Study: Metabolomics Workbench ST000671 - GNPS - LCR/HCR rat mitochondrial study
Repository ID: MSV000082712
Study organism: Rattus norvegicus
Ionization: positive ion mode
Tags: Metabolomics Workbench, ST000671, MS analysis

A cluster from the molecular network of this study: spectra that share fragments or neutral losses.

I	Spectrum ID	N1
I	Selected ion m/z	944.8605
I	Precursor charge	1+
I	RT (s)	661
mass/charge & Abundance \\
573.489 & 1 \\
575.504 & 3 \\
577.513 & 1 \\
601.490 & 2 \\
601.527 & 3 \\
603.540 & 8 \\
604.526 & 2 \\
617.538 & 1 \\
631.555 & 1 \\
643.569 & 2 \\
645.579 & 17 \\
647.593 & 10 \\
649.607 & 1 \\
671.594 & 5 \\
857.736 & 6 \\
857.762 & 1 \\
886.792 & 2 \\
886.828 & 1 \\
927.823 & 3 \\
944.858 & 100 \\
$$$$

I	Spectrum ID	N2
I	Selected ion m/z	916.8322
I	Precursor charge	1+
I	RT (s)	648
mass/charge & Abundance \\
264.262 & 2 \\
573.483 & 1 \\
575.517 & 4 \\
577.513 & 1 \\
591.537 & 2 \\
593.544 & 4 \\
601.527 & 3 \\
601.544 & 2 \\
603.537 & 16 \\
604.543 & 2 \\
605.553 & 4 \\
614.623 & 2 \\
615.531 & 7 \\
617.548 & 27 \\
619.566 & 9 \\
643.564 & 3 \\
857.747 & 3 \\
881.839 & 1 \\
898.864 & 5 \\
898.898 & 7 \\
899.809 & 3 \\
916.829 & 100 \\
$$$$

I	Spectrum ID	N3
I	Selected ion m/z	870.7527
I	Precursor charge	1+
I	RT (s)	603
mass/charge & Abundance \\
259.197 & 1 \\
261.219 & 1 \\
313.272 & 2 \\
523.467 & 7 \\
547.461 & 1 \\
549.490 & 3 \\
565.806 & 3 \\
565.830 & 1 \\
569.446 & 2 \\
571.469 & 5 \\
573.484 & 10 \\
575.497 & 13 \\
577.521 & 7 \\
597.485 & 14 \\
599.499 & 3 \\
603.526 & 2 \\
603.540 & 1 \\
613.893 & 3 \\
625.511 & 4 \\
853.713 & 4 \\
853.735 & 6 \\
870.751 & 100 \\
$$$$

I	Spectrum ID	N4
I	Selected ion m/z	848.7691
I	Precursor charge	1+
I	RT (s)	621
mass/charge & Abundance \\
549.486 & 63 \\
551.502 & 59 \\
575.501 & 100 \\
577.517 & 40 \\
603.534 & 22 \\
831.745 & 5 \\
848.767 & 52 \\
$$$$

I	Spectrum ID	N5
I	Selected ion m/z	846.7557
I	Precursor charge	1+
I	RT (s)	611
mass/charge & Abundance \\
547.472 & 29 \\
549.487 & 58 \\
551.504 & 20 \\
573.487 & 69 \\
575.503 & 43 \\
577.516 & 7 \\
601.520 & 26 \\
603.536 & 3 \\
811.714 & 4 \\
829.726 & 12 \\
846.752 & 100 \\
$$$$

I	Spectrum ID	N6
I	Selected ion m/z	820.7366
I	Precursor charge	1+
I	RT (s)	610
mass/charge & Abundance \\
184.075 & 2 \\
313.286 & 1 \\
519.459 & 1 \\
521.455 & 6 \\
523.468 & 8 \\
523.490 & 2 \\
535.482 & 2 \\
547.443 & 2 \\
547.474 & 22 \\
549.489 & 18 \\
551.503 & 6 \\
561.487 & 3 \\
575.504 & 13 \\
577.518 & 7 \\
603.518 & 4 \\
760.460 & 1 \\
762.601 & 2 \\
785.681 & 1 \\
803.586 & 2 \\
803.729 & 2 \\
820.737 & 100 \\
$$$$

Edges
N4 = N5 +H2 (2.013)
N4 = N6 +C2H4 (28.032)
N3 = N5 +C2 (23.997)
N1 = N5 +C7H14 (98.105)
N1 = N2 +C2H4 (28.028)

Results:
N4: Lipid: TG 50:2 (C53H98O6, [M+NH4]+).
N5: Lipid: TG 50:3 (C53H96O6, [M+NH4]+). Sum composition; the individual chains are not resolved.
N6: triacylglycerol; TG 48:2; C51H94O6; [M+NH4]+.
N3: The ion is C55H100NO6+.
N1: Level 3: TG 57:3 | C60H110O6 | [M+NH4]+.
N2: [M+NH4]+ of TG 55:3, C58H106O6 (rule-based lipid annotation).
